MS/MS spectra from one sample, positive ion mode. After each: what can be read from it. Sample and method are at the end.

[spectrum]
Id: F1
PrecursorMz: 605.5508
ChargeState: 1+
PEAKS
Peak: 93.0701, Intensity: 17 (C7H9+)
Peak: 95.0858, Intensity: 100 (C7H11+)
Peak: 97.0654, Intensity: 2
Peak: 97.1014, Intensity: 48 (C7H13+)
Peak: 107.0858, Intensity: 16 (C8H11+)
Peak: 109.1013, Intensity: 58 (C8H13+)
Peak: 111.1171, Intensity: 22 (C8H15+)
Peak: 121.1014, Intensity: 34 (C9H13+)
Peak: 123.1170, Intensity: 25 (C9H15+)
Peak: 135.1171, Intensity: 32 (C10H15+)
Peak: 137.1327, Intensity: 12 (C10H17+)
Peak: 149.1328, Intensity: 13 (C11H17+)
Peak: 151.1482, Intensity: 7 (C11H19+)
Peak: 153.1276, Intensity: 3
Peak: 163.1486, Intensity: 5 (C12H19+)
Peak: 165.1642, Intensity: 7 (C12H21+)
Peak: 247.2420, Intensity: 8 (C18H31+)
Peak: 265.2531, Intensity: 13 (C18H33O+)
Peak: 267.2669, Intensity: 2
Peak: 605.5510, Intensity: 22 (precursor)
Composition C39H73O4+; not identified further. Likely class: Glycerolipids. Elutes at 10.1 min.

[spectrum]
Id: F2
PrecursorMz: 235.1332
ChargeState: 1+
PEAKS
Peak: 91.0546, Intensity: 77 (C7H7+)
Peak: 95.0860, Intensity: 4 (C7H11+)
Peak: 97.0651, Intensity: 11 (C6H9O+)
Peak: 105.0338, Intensity: 100 (C7H5O+)
Peak: 107.0496, Intensity: 16 (C7H7O+)
Peak: 113.0603, Intensity: 8 (C6H9O2+)
Peak: 115.0758, Intensity: 49 (C6H11O2+)
Peak: 118.1236, Intensity: 4
Peak: 129.0703, Intensity: 26 (C10H9+)
Peak: 133.1017, Intensity: 3
Peak: 135.0808, Intensity: 6 (C9H11O+)
Peak: 142.0790, Intensity: 3
Peak: 149.0596, Intensity: 6 (C9H9O2+ (loss of C5H10O))
Peak: 151.0755, Intensity: 3
Peak: 157.0652, Intensity: 65 (C11H9O+ (loss of C3H10O2))
Peak: 175.1118, Intensity: 5 (C12H15O+ (loss of C2H4O2))
Peak: 179.1062, Intensity: 5 (C11H15O2+ (loss of C3H4O))
Peak: 189.1278, Intensity: 11 (C13H17O+ (loss of CH2O2))
Peak: 193.1011, Intensity: 5
Peak: 193.1217, Intensity: 4
Peak: 205.1026, Intensity: 8
Peak: 207.0808, Intensity: 21
Peak: 207.1173, Intensity: 14
Peak: 217.1017, Intensity: 77
Peak: 217.1219, Intensity: 19 (C14H17O2+ (loss of H2O))
Peak: 217.1590, Intensity: 4
Peak: 217.1952, Intensity: 11
Peak: 220.0894, Intensity: 4
C14H19O3+; most likely C14H18O3 as [M+H]+. No structure assigned. Elutes at 10.7 min.
Candidates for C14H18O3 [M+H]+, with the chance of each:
O=C(O)C(O)(c1ccccc1)C1CCCCC1 (0.13)
something else (0.87)

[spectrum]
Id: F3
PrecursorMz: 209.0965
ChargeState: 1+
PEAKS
Peak: 103.0546, Intensity: 13 (C8H7+)
Peak: 105.0338, Intensity: 20 (C7H5O+)
Peak: 131.0494, Intensity: 100 (C9H7O+ (loss of C6H6))
Peak: 132.0527, Intensity: 3
Peak: 181.1017, Intensity: 5 (C14H13+ (loss of CO))
Peak: 191.0859, Intensity: 7 (C15H11+ (loss of H2O))
Peak: 209.0966, Intensity: 60 (precursor)
C15H13O+; most likely C15H12O as [M+H]+. No structure assigned. Likely class: Linear 1,3-diarylpropanoids. Elutes at 10.0 min.
Candidates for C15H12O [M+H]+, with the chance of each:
Chalcone, O=C(C=Cc1ccccc1)c1ccccc1 (0.49)
something else (0.51)

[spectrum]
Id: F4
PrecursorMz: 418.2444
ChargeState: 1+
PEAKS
Peak: 101.0600, Intensity: 7 (C5H9O2+)
Peak: 111.0444, Intensity: 23 (C6H7O2+)
Peak: 129.0549, Intensity: 33 (C6H9O3+)
Peak: 147.0656, Intensity: 8 (C6H11O4+)
Peak: 183.1020, Intensity: 24 (C10H15O3+)
Peak: 201.1126, Intensity: 100 (C10H17O4+)
Peak: 255.1597, Intensity: 7 (C14H23O4+)
Peak: 273.1701, Intensity: 2
Peak: 311.1498, Intensity: 5
Peak: 329.1605, Intensity: 10
Peak: 383.2080, Intensity: 2
Peak: 401.2180, Intensity: 23 (C20H33O8+ (loss of NH3))
Formula C20H32O8, ion [M+NH4]+. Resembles (AA-BD)2 cylic (O1CCCCOC(=O)CCCCC(=O)OCCCCOC(=O)CCCCC1=O) but not peak for peak; possibly an isomer. Elutes at 7.9 min.

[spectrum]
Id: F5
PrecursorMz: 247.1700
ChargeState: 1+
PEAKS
Peak: 91.0545, Intensity: 2 (C7H7+)
Peak: 107.0495, Intensity: 1
Peak: 117.0701, Intensity: 2 (C9H9+)
Peak: 125.0963, Intensity: 3 (C8H13O+)
Peak: 135.0807, Intensity: 9 (C9H11O+)
Peak: 147.0806, Intensity: 3 (C10H11O+)
Peak: 149.0600, Intensity: 6 (C9H9O2+ (loss of C7H14))
Peak: 149.0964, Intensity: 7 (C10H13O+ (loss of C6H10O))
Peak: 159.0808, Intensity: 2 (C11H11O+ (loss of C5H12O))
Peak: 161.0963, Intensity: 3 (C11H13O+ (loss of C5H10O))
Peak: 163.0758, Intensity: 3 (C10H11O2+ (loss of C6H12))
Peak: 163.1121, Intensity: 6 (C11H15O+ (loss of C5H8O))
Peak: 169.1015, Intensity: 2 (C13H13+ (loss of C3H10O2))
Peak: 173.0965, Intensity: 3 (C12H13O+ (loss of C4H10O))
Peak: 173.1327, Intensity: 2 (C13H17+ (loss of C3H6O2))
Peak: 175.1122, Intensity: 5 (C12H15O+ (loss of C4H8O))
Peak: 177.0914, Intensity: 6 (C11H13O2+ (loss of C5H10))
Peak: 187.1121, Intensity: 4 (C13H15O+ (loss of C3H8O))
Peak: 189.1278, Intensity: 9 (C13H17O+ (loss of C3H6O))
Peak: 191.1071, Intensity: 35 (C12H15O2+ (loss of C4H8))
Peak: 191.1436, Intensity: 4 (C13H19O+ (loss of C3H4O))
Peak: 201.1277, Intensity: 5 (C14H17O+ (loss of C2H6O))
Peak: 203.1434, Intensity: 2 (C14H19O+ (loss of C2H4O))
Peak: 205.1226, Intensity: 2 (C13H17O2+ (loss of C3H6))
Peak: 219.1383, Intensity: 4 (C14H19O2+ (loss of C2H4))
Peak: 219.1748, Intensity: 5 (C15H23O+ (loss of CO))
Peak: 229.1592, Intensity: 13 (C16H21O+ (loss of H2O))
Peak: 247.1697, Intensity: 100 (precursor)
C16H23O2+; most likely C16H22O2 as [M+H]+. No structure assigned. Elutes at 11.0 min.

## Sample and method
Organism or sample type: Homo sapiens
Mass spectrometer: LTQ Orbitrap Velos
Extract: MPLEx chloroform/methanol, lipid phase
Material: primary human airway epithelial cells
Treatment: icMERS-CoV infection
Method: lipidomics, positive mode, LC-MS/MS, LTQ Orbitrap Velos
Time: 48 h
Study: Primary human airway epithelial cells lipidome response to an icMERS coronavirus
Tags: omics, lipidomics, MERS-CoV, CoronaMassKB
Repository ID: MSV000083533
